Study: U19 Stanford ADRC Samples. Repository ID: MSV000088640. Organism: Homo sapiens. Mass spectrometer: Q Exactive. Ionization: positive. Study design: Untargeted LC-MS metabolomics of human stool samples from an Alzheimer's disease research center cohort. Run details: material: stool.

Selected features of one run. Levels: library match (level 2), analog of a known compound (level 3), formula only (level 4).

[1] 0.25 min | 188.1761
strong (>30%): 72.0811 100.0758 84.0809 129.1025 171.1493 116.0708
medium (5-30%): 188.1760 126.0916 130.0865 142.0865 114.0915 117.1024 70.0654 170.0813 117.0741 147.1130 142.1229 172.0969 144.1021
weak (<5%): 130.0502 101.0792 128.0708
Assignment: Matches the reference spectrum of N1-Acetylspermidine. Formula C9H21N3O, ion [M+H]+, structure C(N)CCCNCCCNC(C)=O.
Peaks:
- 188.1760 = precursor
- 171.1493 = C9H19N2O+ (NH3 lost)
- 142.1229 = C8H16NO+ (CH6N2 lost)
- 129.1025 = C6H13N2O+ (C3H9N lost)
- 117.1024 = C5H13N2O+ (C4H9N lost)
- 114.0915 = C6H12NO+ (C3H10N2 lost)
- 100.0758 = C5H10NO+ (C4H12N2 lost)
- 84.0809 = C5H10N+ (C4H12N2O lost)
- 72.0811 = C4H10N+ (C5H12N2O lost)
- 70.0654 = C4H8N+ (C5H14N2O lost)

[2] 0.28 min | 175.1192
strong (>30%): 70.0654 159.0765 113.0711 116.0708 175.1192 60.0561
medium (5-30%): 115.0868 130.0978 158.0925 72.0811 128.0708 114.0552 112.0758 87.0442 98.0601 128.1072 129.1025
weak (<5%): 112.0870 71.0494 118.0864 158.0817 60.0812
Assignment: The ion is C6H15N4O2+. Likely class: Carboxylic acids and derivatives.
Peaks:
- 175.1192 = precursor
- 158.0925 = C6H12N3O2+ (NH3 lost)
- 130.0978 = C5H12N3O+ (CH3NO lost)
- 118.0864 = C5H12NO2+ (CH3N3 lost)
- 116.0708 = C5H10NO2+ (CH5N3 lost)
- 115.0868 = C5H11N2O+ (CH4N2O lost)
- 114.0552 = C5H8NO2+ (CH7N3 lost)
- 113.0711 = C5H9N2O+ (CH6N2O lost)
- 112.0870 = C5H10N3+ (CH5NO2 lost)
- 98.0601 = C5H8NO+ (CH7N3O lost)
- 87.0442 = C4H7O2+ (C2H8N4 lost)
- 72.0811 = C4H10N+ (C2H5N3O2 lost)
- 71.0494 = C4H7O+ (C2H8N4O lost)
- 70.0654 = C4H8N+ (C2H7N3O2 lost)

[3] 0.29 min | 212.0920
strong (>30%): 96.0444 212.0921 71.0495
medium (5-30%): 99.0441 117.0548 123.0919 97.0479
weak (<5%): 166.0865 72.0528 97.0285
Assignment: Ion C10H14NO4+, likely [M+H]+ of C10H13NO4; structure open.
Peaks:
- 212.0921 = precursor
- 117.0548 = C5H9O3+ (C5H5NO lost)
- 99.0441 = C5H7O2+ (C5H7NO2 lost)
- 96.0444 = C5H6NO+ (C5H8O3 lost)
- 71.0495 = C4H7O+ (C6H7NO3 lost)

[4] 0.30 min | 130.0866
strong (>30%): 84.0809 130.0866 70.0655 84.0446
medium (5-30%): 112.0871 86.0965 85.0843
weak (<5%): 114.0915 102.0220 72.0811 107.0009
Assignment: The ion is C6H12NO2+.
Peaks:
- 130.0866 = precursor
- 86.0965 = C5H12N+ (CO2 lost)
- 84.0809 = C5H10N+ (CH2O2 lost)
- 84.0446 = C4H6NO+ (C2H6O lost)
- 70.0655 = C4H8N+ (C2H4O2 lost)

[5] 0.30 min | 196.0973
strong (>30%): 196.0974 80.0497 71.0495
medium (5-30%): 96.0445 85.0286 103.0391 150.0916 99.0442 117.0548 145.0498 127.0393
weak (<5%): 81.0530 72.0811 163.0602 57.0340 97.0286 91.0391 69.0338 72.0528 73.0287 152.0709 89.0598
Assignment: The ion is C10H14NO3+.
Peaks:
- 196.0974 = precursor
- 150.0916 = C9H12NO+ (CH2O2 lost)
- 127.0393 = C6H7O3+ (C4H7N lost)
- 117.0548 = C5H9O3+ (C5H5N lost)
- 103.0391 = C4H7O3+ (C6H7N lost)
- 99.0442 = C5H7O2+ (C5H7NO lost)
- 96.0445 = C5H6NO+ (C5H8O2 lost)
- 85.0286 = C4H5O2+ (C6H9NO lost)
- 80.0497 = C5H6N+ (C5H8O3 lost)
- 72.0811 = C4H10N+ (C6H4O3 lost)
- 71.0495 = C4H7O+ (C6H7NO2 lost)

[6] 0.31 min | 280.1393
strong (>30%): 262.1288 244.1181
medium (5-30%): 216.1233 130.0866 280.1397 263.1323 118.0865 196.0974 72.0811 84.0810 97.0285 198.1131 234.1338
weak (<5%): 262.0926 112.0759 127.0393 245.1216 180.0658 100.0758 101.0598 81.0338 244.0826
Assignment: Ion C11H22NO7+, likely [M+H]+ of C11H21NO7; structure open. Likely class: Carboxylic acids and derivatives.
Chance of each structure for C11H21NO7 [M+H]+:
- N-(1-Deoxy-1-fructosyl)valine, CC(C)C(NCC1(O)OC(CO)C(O)C1O)C(=O)O 0.16
- CC(C)C(NCC(=O)C(O)C(O)C(O)CO)C(=O)O 0.08
- N-(1-deoxy-fructopyranos-1-yl)-valine betaine, CC(C)C(NCC1(O)OCC(O)C(O)C1O)C(=O)O 0.07
- something else 0.69
Peaks:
- 280.1397 = precursor
- 262.1288 = C11H20NO6+ (H2O lost)
- 244.1181 = C11H18NO5+ (2 H2O lost)
- 234.1338 = C10H20NO5+ (CH2O2 lost)
- 216.1233 = C10H18NO4+ (CH2O2 + H2O lost)
- 198.1131 = C10H16NO3+ (CH6O4 lost)
- 196.0974 = C10H14NO3+ (CH8O4 lost)
- 180.0658 = C9H10NO3+ (C2H12O4 lost)
- 130.0866 = C6H12NO2+ (C5H10O5 lost)
- 127.0393 = C6H7O3+ (C5H15NO4 lost)
- 118.0865 = C5H12NO2+ (C6H10O5 lost)
- 112.0759 = C6H10NO+ (C5H12O6 lost)
- 97.0285 = C5H5O2+ (C6H17NO5 lost)
- 84.0810 = C5H10N+ (C6H12O7 lost)
- 72.0811 = C4H10N+

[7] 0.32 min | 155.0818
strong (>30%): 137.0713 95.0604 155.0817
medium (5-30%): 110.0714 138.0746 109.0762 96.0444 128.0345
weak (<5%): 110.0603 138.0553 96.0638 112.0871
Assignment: Ion C7H11N2O2+, likely [M+H]+ of C7H10N2O2; structure open.
Chance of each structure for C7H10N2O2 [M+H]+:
- 3-(1-methylimidazol-4-yl)propanoic acid, Cn1cnc(CCC(=O)O)c1 0.13
- something else 0.87
Peaks:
- 155.0817 = precursor
- 137.0713 = C7H9N2O+ (H2O lost)
- 109.0762 = C6H9N2+ (CH2O2 lost)
- 96.0444 = C5H6NO+ (C2H5NO lost)
- 95.0604 = C5H7N2+ (C2H4O2 lost)

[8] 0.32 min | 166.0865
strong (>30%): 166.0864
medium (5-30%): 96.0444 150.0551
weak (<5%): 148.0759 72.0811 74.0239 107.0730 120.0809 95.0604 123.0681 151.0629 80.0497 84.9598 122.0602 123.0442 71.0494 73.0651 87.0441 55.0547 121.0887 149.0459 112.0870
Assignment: Ion C9H12NO2+, likely [M+H]+ of C9H11NO2; structure open.
Chance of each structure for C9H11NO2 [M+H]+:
- 4-(Dimethylamino)benzoic acid, CN(C)c1ccc(C(=O)O)cc1 0.22
- something else 0.78
Peaks:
- 166.0864 = precursor
- 151.0629 = C8H9NO2+•
- 150.0551 = C8H8NO2+ (CH4 lost)
- 148.0759 = C9H10NO+ (H2O lost)
- 123.0681 = C7H9NO+•
- 123.0442 = C7H7O2+ (C2H5N lost)
- 122.0602 = C7H8NO+ (C2H4O lost)
- 121.0887 = C8H11N+•
- 120.0809 = C8H10N+ (CH2O2 lost)
- 107.0730 = C7H9N+•
- 96.0444 = C5H6NO+ (C4H6O lost)
- 87.0441 = C4H7O2+ (C5H5N lost)
- 80.0497 = C5H6N+ (C4H6O2 lost)
- 74.0239 = C2H4NO2+ (C7H8 lost)
- 73.0651 = C4H9O+ (C5H3NO lost)
- 71.0494 = C4H7O+ (C5H5NO lost)
- 55.0547 = C4H7+ (C5H5NO2 lost)

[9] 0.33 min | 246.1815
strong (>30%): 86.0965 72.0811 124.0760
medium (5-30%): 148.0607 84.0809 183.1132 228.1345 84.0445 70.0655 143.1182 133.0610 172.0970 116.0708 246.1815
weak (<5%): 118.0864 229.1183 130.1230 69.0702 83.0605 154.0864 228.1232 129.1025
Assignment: Ion C11H24N3O3+, likely [M+H]+ of C11H23N3O3; structure open.
Peaks:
- 246.1815 = precursor
- 183.1132 = C9H15N2O2+ (C2H9NO lost)
- 172.0970 = C8H14NO3+ (C3H10N2 lost)
- 143.1182 = C7H15N2O+ (C4H9NO2 lost)
- 133.0610 = C4H9N2O3+ (C7H15N lost)
- 130.1230 = C7H16NO+ (C4H8N2O2 lost)
- 124.0760 = C7H10NO+ (C4H14N2O2 lost)
- 118.0864 = C5H12NO2+ (C6H12N2O lost)
- 116.0708 = C5H10NO2+ (C6H14N2O lost)
- 86.0965 = C5H12N+ (C6H12N2O3 lost)
- 84.0809 = C5H10N+ (C6H14N2O3 lost)
- 84.0445 = C4H6NO+ (C7H18N2O2 lost)
- 83.0605 = C4H7N2+ (C7H17NO3 lost)
- 72.0811 = C4H10N+ (C7H14N2O3 lost)
- 70.0655 = C4H8N+ (C7H16N2O3 lost)
- 69.0702 = C5H9+ (C6H15N3O3 lost)

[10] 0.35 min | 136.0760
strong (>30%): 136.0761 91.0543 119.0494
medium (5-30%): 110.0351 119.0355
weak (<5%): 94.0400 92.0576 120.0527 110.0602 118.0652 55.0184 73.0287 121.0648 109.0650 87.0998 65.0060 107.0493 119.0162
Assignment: The ion is C8H10NO+. May be an in-source fragment.
Peaks:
- 136.0761 = precursor
- 119.0494 = C8H7O+ (NH3 lost)
- 118.0652 = C8H8N+ (H2O lost)
- 110.0602 = C6H8NO+ (C2H2 lost)
- 91.0543 = C7H7+ (CH3NO lost)

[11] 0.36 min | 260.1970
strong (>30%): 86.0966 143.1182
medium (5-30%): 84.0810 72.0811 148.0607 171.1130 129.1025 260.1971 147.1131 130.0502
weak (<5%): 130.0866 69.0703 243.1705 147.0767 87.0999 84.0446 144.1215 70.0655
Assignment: Ion C12H26N3O3+, likely [M+H]+ of C12H25N3O3; structure open. Likely class: Carboxylic acids and derivatives.
Chance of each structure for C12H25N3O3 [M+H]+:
- isoleucyl-lysine, CCC(C)C(N)C(=O)NC(CCCCN)C(=O)O 0.17
- leucyllysine, CC(C)CC(N)C(=O)NC(CCCCN)C(=O)O 0.10
- H-Lys-Leu-OH, CC(C)CC(NC(=O)C(N)CCCCN)C(=O)O 0.04
- Lysyl-Isoleucine, CCC(C)C(NC(=O)C(N)CCCCN)C(=O)O 0.04
- something else 0.65
Peaks:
- 260.1971 = precursor
- 171.1130 = C8H15N2O2+ (C4H11NO lost)
- 147.1131 = C6H15N2O2+ (C6H11NO lost)
- 143.1182 = C7H15N2O+ (C5H11NO2 lost)
- 130.0866 = C6H12NO2+ (C6H14N2O lost)
- 130.0502 = C5H8NO3+ (C7H18N2 lost)
- 129.1025 = C6H13N2O+ (C6H13NO2 lost)
- 86.0966 = C5H12N+ (C7H14N2O3 lost)
- 84.0810 = C5H10N+ (C7H16N2O3 lost)
- 72.0811 = C4H10N+ (C8H16N2O3 lost)
- 69.0703 = C5H9+ (C7H17N3O3 lost)

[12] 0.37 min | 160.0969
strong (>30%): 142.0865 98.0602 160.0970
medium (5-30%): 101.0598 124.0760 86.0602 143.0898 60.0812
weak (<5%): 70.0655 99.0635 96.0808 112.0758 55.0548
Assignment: The ion is C7H14NO3+.
Peaks:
- 160.0970 = precursor
- 142.0865 = C7H12NO2+ (H2O lost)
- 124.0760 = C7H10NO+ (2 H2O lost)
- 101.0598 = C5H9O2+ (C2H5NO lost)
- 98.0602 = C5H8NO+ (C2H6O2 lost)
- 86.0602 = C4H8NO+ (C3H6O2 lost)
- 70.0655 = C4H8N+ (C3H6O3 lost)
- 60.0812 = C3H10N+ (C4H4O3 lost)

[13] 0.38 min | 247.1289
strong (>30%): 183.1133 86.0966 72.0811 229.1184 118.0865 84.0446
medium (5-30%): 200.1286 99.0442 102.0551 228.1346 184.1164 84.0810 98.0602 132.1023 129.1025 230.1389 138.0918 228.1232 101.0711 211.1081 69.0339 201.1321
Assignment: Ion C10H19N2O5+, likely [M+H]+ of C10H18N2O5; structure open. Likely class: Carboxylic acids and derivatives.
Chance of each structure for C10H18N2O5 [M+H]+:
- H-glu-val-oh, CC(C)C(NC(=O)C(N)CCC(=O)O)C(=O)O 0.49
- gamma-glutamylvaline, CC(C)C(NC(=O)CCC(N)C(=O)O)C(=O)O 0.09
- something else 0.42
Peaks:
- 229.1184 = C10H17N2O4+ (H2O lost)
- 211.1081 = C10H15N2O3+ (2 H2O lost)
- 183.1133 = C9H15N2O2+ (CH2O2 + H2O lost)
- 138.0918 = C8H12NO+ (C2H7NO4 lost)
- 132.1023 = C6H14NO2+ (C4H5NO3 lost)
- 129.1025 = C6H13N2O+ (C4H6O4 lost)
- 118.0865 = C5H12NO2+ (C5H7NO3 lost)
- 102.0551 = C4H8NO2+ (C6H11NO3 lost)
- 101.0711 = C4H9N2O+ (C6H10O4 lost)
- 99.0442 = C5H7O2+ (C5H12N2O3 lost)
- 98.0602 = C5H8NO+ (C5H11NO4 lost)
- 86.0966 = C5H12N+ (C5H7NO5 lost)
- 84.0810 = C5H10N+ (C5H9NO5 lost)
- 84.0446 = C4H6NO+ (C6H13NO4 lost)
- 72.0811 = C4H10N+ (C6H9NO5 lost)
- 69.0339 = C4H5O+ (C6H14N2O4 lost)

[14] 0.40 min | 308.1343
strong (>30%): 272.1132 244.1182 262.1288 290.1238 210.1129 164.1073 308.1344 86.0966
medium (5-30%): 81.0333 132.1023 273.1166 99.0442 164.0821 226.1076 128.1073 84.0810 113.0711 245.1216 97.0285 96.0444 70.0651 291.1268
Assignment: Ion C12H22NO8+, likely [M+H]+ of C12H21NO8; structure open.
Chance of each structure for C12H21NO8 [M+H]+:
- CC(C)CC(NC(=O)C1OC(O)C(O)C(O)C1O)C(=O)O (in silico) 0.14
- CCC(C)C(NC(=O)C1OC(O)C(O)C(O)C1O)C(=O)O (in silico) 0.03
- something else 0.83
Peaks:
- 308.1344 = precursor
- 290.1238 = C12H20NO7+ (H2O lost)
- 272.1132 = C12H18NO6+ (2 H2O lost)
- 262.1288 = C11H20NO6+ (CH2O2 lost)
- 244.1182 = C11H18NO5+ (CH2O2 + H2O lost)
- 226.1076 = C11H16NO4+ (CH6O4 lost)
- 210.1129 = C11H16NO3+ (CH6O5 lost)
- 164.1073 = C10H14NO+ (C2H8O7 lost)
- 132.1023 = C6H14NO2+ (C6H8O6 lost)
- 128.1073 = C7H14NO+ (C5H8O7 lost)
- 99.0442 = C5H7O2+
- 97.0285 = C5H5O2+
- 96.0444 = C5H6NO+
- 86.0966 = C5H12N+
- 84.0810 = C5H10N+
- 81.0333 = C5H5O+
- 70.0651 = C4H8N+

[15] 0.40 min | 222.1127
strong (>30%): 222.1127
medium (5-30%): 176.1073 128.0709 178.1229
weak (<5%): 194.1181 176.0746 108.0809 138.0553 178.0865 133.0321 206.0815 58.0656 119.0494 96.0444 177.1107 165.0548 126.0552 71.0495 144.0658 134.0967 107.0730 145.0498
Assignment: Ion C12H16NO3+, likely [M+H]+ of C12H15NO3; structure open.
Peaks:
- 222.1127 = precursor
- 206.0815 = C11H12NO3+ (CH4 lost)
- 194.1181 = C11H16NO2+ (CO lost)
- 178.1229 = C11H16NO+ (CO2 lost)
- 178.0865 = C10H12NO2+ (C2H4O lost)
- 176.1073 = C11H14NO+ (CH2O2 lost)
- 165.0548 = C9H9O3+ (C3H7N lost)
- 144.0658 = C6H10NO3+ (C6H6 lost)
- 138.0553 = C7H8NO2+ (C5H8O lost)
- 134.0967 = C9H12N+ (C3H4O3 lost)
- 128.0709 = C6H10NO2+ (C6H6O lost)
- 126.0552 = C6H8NO2+ (C6H8O lost)
- 119.0494 = C8H7O+ (C4H9NO2 lost)
- 108.0809 = C7H10N+ (C5H6O3 lost)
- 96.0444 = C5H6NO+ (C7H10O2 lost)
- 71.0495 = C4H7O+ (C8H9NO2 lost)
- 58.0656 = C3H8N+ (C9H8O3 lost)

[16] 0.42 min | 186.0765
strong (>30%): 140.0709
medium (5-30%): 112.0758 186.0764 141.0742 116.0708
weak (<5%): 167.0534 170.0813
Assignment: The ion is C8H12NO4+.
Chance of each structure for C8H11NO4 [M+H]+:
- 1-(2-oxopropanoyl)pyrrolidine-2-carboxylic acid, CC(=O)C(=O)N1CCCC1C(=O)O 0.23
- something else 0.77
Peaks:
- 186.0764 = precursor
- 140.0709 = C7H10NO2+ (CH2O2 lost)
- 116.0708 = C5H10NO2+ (C3H2O2 lost)
- 112.0758 = C6H10NO+ (C2H2O3 lost)

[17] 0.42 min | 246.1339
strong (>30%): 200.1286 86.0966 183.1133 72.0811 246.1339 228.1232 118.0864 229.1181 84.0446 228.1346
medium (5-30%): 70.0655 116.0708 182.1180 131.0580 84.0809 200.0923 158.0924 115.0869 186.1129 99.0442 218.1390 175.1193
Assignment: The ion is C11H20NO5+.
Peaks:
- 246.1339 = precursor
- 228.1232 = C11H18NO4+ (H2O lost)
- 218.1390 = C10H20NO4+ (CO lost)
- 200.1286 = C10H18NO3+ (CH2O2 lost)
- 200.0923 = C9H14NO4+ (C2H6O lost)
- 186.1129 = C9H16NO3+ (C2H4O2 lost)
- 182.1180 = C10H16NO2+ (CH2O2 + H2O lost)
- 118.0864 = C5H12NO2+ (C6H8O3 lost)
- 116.0708 = C5H10NO2+ (C6H10O3 lost)
- 99.0442 = C5H7O2+ (C6H13NO3 lost)
- 86.0966 = C5H12N+ (C6H8O5 lost)
- 84.0809 = C5H10N+ (C6H10O5 lost)
- 84.0446 = C4H6NO+ (C7H14O4 lost)
- 72.0811 = C4H10N+ (C7H10O5 lost)
- 70.0655 = C4H8N+ (C7H12O5 lost)

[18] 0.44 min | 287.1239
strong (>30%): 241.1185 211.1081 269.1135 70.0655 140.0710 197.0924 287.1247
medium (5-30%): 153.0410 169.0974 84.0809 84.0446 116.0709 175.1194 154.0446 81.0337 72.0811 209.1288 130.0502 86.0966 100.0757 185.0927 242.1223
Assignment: Ion C12H19N2O6+, likely [M+H]+ of C12H18N2O6; structure open.
Peaks:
- 287.1247 = precursor
- 269.1135 = C12H17N2O5+ (H2O lost)
- 241.1185 = C11H17N2O4+ (CH2O2 lost)
- 211.1081 = C10H15N2O3+ (C2H4O3 lost)
- 209.1288 = C11H17N2O2+ (CH2O4 lost)
- 197.0924 = C9H13N2O3+ (C3H6O3 lost)
- 185.0927 = C8H13N2O3+ (C4H6O3 lost)
- 169.0974 = C8H13N2O2+ (C4H6O4 lost)
- 140.0710 = C7H10NO2+ (C5H9NO4 lost)
- 130.0502 = C5H8NO3+ (C7H11NO3 lost)
- 116.0709 = C5H10NO2+ (C7H9NO4 lost)
- 100.0757 = C5H10NO+ (C7H9NO5 lost)
- 86.0966 = C5H12N+
- 84.0809 = C5H10N+
- 84.0446 = C4H6NO+
- 81.0337 = C5H5O+
- 72.0811 = C4H10N+
- 70.0655 = C4H8N+

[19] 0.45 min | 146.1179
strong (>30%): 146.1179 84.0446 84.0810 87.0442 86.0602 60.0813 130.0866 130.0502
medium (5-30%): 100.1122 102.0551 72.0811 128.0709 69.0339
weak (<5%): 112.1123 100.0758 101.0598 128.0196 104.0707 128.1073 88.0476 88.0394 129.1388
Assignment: The ion is C7H16NO2+.
Peaks:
- 146.1179 = precursor
- 130.0866 = C6H12NO2+ (CH4 lost)
- 128.1073 = C7H14NO+ (H2O lost)
- 104.0707 = C4H10NO2+ (C3H6 lost)
- 102.0551 = C4H8NO2+ (C3H8 lost)
- 101.0598 = C5H9O2+ (C2H7N lost)
- 100.1122 = C6H14N+ (CH2O2 lost)
- 100.0758 = C5H10NO+ (C2H6O lost)
- 88.0394 = C3H6NO2+ (C4H10 lost)
- 87.0442 = C4H7O2+ (C3H9N lost)
- 86.0602 = C4H8NO+ (C3H8O lost)
- 84.0810 = C5H10N+ (C2H6O2 lost)
- 84.0446 = C4H6NO+ (C3H10O lost)
- 72.0811 = C4H10N+ (C3H6O2 lost)
- 69.0339 = C4H5O+ (C3H11NO lost)
- 60.0813 = C3H10N+ (C4H6O2 lost)

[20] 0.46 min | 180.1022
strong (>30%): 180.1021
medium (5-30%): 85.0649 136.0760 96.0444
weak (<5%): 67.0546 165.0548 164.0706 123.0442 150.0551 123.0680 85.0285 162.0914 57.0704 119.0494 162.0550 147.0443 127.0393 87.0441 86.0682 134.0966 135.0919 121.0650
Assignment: The ion is C10H14NO2+.
Peaks:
- 180.1021 = precursor
- 164.0706 = C9H10NO2+ (CH4 lost)
- 162.0914 = C10H12NO+ (H2O lost)
- 150.0551 = C8H8NO2+ (C2H6 lost)
- 136.0760 = C8H10NO+ (C2H4O lost)
- 134.0966 = C9H12N+ (CH2O2 lost)
- 123.0680 = C7H9NO+•
- 123.0442 = C7H7O2+ (C3H7N lost)
- 121.0650 = C8H9O+ (C2H5NO lost)
- 119.0494 = C8H7O+ (C2H7NO lost)
- 96.0444 = C5H6NO+ (C5H8O lost)
- 87.0441 = C4H7O2+ (C6H7N lost)
- 85.0649 = C5H9O+ (C5H5NO lost)
- 85.0285 = C4H5O2+ (C6H9N lost)
- 67.0546 = C5H7+ (C5H7NO2 lost)
- 57.0704 = C4H9+ (C6H5NO2 lost)

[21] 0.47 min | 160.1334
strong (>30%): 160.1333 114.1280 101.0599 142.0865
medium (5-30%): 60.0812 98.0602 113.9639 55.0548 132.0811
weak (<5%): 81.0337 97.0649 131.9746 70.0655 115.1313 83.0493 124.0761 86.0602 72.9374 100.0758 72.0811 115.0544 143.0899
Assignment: The ion is C8H18NO2+.
Peaks:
- 160.1333 = precursor
- 114.1280 = C7H16N+ (CH2O2 lost)
- 101.0599 = C5H9O2+ (C3H9N lost)
- 100.0758 = C5H10NO+ (C3H8O lost)
- 98.0602 = C5H8NO+ (C3H10O lost)
- 97.0649 = C6H9O+ (C2H9NO lost)
- 86.0602 = C4H8NO+ (C4H10O lost)
- 83.0493 = C5H7O+ (C3H11NO lost)
- 81.0337 = C5H5O+ (C3H13NO lost)
- 72.0811 = C4H10N+ (C4H8O2 lost)
- 70.0655 = C4H8N+ (C4H10O2 lost)
- 60.0812 = C3H10N+ (C5H8O2 lost)
- 55.0548 = C4H7+ (C4H11NO2 lost)

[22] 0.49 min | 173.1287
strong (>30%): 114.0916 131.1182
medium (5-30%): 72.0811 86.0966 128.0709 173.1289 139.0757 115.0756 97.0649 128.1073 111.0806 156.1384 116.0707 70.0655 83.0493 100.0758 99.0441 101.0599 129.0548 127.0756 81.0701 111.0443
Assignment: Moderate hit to N-(4-acetamidobutyl)acetamide, CC(=O)NCCCCNC(C)=O; C8H16N2O2 as [M+H]+. The formula is firmer than the structure.
Peaks:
- 173.1289 = precursor
- 131.1182 = C6H15N2O+ (C2H2O lost)
- 128.1073 = C7H14NO+ (CH3NO lost)
- 128.0709 = C6H10NO2+ (C2H7N lost)
- 116.0707 = C5H10NO2+ (C3H7N lost)
- 114.0916 = C6H12NO+ (C2H5NO lost)
- 100.0758 = C5H10NO+ (C3H7NO lost)
- 99.0441 = C5H7O2+ (C3H10N2 lost)
- 86.0966 = C5H12N+ (C3H5NO2 lost)
- 81.0701 = C6H9+ (C2H8N2O2 lost)
- 72.0811 = C4H10N+ (C4H7NO2 lost)
- 70.0655 = C4H8N+ (C4H9NO2 lost)

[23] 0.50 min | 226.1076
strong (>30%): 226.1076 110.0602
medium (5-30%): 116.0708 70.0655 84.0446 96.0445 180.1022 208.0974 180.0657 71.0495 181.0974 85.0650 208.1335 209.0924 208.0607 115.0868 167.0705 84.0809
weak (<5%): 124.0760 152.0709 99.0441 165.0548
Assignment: Ion C11H16NO4+, likely [M+H]+ of C11H15NO4; structure open.
Peaks:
- 226.1076 = precursor
- 208.0974 = C11H14NO3+ (H2O lost)
- 180.1022 = C10H14NO2+ (CH2O2 lost)
- 180.0657 = C9H10NO3+ (C2H6O lost)
- 167.0705 = C9H11O3+ (C2H5NO lost)
- 165.0548 = C9H9O3+ (C2H7NO lost)
- 152.0709 = C8H10NO2+ (C3H6O2 lost)
- 124.0760 = C7H10NO+ (C4H6O3 lost)
- 116.0708 = C5H10NO2+ (C6H6O2 lost)
- 110.0602 = C6H8NO+ (C5H8O3 lost)
- 99.0441 = C5H7O2+ (C6H9NO2 lost)
- 96.0445 = C5H6NO+ (C6H10O3 lost)
- 85.0650 = C5H9O+ (C6H7NO3 lost)
- 84.0809 = C5H10N+ (C6H6O4 lost)
- 84.0446 = C4H6NO+ (C7H10O3 lost)
- 71.0495 = C4H7O+ (C7H9NO3 lost)
- 70.0655 = C4H8N+ (C7H8O4 lost)

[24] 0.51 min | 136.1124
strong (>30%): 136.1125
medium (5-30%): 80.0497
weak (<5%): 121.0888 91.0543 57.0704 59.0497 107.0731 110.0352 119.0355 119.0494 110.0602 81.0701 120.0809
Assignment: The ion is C9H14N+.
Peaks:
- 136.1125 = precursor
- 121.0888 = C8H11N+•
- 120.0809 = C8H10N+ (CH4 lost)
- 107.0731 = C7H9N+•
- 91.0543 = C7H7+ (C2H7N lost)
- 81.0701 = C6H9+ (C3H5N lost)
- 80.0497 = C5H6N+ (C4H8 lost)
- 57.0704 = C4H9+ (C5H5N lost)

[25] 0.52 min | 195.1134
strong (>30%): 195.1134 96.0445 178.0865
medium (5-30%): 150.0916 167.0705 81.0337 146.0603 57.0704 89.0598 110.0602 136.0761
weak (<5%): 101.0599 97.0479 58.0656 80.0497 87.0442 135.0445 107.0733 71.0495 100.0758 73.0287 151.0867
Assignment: The ion is C10H15N2O2+.
Peaks:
- 195.1134 = precursor
- 178.0865 = C10H12NO2+ (NH3 lost)
- 150.0916 = C9H12NO+ (CH3NO lost)
- 146.0603 = C9H8NO+ (CH7NO lost)
- 136.0761 = C8H10NO+ (C2H5NO lost)
- 135.0445 = C8H7O2+ (C2H8N2 lost)
- 110.0602 = C6H8NO+ (C4H7NO lost)
- 101.0599 = C5H9O2+ (C5H6N2 lost)
- 96.0445 = C5H6NO+ (C5H9NO lost)
- 87.0442 = C4H7O2+ (C6H8N2 lost)
- 81.0337 = C5H5O+ (C5H10N2O lost)
- 80.0497 = C5H6N+ (C5H9NO2 lost)
- 58.0656 = C3H8N+ (C7H7NO2 lost)
- 57.0704 = C4H9+ (C6H6N2O2 lost)
